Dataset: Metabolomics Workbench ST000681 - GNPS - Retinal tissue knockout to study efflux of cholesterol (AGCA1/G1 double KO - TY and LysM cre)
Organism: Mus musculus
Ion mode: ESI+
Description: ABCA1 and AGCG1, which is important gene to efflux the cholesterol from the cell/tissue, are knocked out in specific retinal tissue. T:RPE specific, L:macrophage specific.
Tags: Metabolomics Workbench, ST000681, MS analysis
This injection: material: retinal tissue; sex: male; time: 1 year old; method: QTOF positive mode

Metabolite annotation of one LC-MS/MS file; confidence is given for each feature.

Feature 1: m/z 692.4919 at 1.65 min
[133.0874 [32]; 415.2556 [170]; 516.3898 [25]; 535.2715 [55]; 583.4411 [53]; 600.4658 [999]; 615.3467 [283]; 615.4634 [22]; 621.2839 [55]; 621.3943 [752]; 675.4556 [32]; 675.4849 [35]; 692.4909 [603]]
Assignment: Unassigned.

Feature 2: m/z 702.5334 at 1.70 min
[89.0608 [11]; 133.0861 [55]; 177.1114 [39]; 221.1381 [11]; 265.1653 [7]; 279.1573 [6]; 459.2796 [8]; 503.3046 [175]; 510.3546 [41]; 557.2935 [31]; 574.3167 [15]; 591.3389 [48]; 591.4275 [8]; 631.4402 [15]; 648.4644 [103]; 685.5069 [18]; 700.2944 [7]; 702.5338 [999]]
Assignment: No confident match or formula.

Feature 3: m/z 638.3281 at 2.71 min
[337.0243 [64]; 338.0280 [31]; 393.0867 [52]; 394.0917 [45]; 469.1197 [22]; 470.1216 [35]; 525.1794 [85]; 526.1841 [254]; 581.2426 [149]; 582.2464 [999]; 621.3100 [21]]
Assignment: No annotation.

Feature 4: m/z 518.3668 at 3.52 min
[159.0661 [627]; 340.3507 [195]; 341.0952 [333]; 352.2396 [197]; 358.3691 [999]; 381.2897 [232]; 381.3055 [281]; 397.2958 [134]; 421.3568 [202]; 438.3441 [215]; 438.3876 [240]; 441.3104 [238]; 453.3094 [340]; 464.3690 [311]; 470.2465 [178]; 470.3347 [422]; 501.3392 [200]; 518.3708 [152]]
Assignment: Unassigned.

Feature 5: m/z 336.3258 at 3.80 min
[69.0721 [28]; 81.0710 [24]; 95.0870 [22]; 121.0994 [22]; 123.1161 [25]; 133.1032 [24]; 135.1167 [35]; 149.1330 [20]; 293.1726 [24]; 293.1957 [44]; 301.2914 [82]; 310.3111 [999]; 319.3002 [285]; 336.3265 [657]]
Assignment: Tentative composition C22H42NO+. Estimated probability 0.65.
Peak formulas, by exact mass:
- 301.2914 = C22H37+
- 310.3111 = C20H40NO+
- 319.3002 = C22H39O+
- 336.3265 = C22H42NO+ precursor

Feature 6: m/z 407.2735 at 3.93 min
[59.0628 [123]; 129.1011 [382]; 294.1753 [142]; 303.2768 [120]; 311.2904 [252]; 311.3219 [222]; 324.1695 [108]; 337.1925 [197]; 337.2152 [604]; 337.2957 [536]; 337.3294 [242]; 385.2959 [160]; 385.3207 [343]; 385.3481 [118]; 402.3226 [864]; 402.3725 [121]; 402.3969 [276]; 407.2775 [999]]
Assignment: No annotation.

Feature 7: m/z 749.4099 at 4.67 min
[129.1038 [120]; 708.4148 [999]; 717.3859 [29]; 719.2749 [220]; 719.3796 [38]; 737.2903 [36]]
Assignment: Not annotated.

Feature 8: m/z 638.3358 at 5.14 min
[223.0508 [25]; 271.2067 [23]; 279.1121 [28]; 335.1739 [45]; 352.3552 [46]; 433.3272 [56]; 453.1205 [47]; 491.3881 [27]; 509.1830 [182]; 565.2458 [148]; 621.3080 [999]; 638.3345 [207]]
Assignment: Unknown.

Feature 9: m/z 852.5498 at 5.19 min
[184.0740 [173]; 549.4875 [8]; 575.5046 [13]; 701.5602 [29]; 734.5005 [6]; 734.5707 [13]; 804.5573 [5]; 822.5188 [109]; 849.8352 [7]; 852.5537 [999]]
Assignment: phosphatidylcholine; PC 42:11; C50H78NO8P; [M+H]+.
Peak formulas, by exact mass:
- 184.0740 = C5H15NO4P+
- 549.4875 = C35H65O4+
- 575.5046 = C37H67O4+
- 822.5188 = C49H75O8P+•
- 852.5537 = C50H79NO8P+ precursor
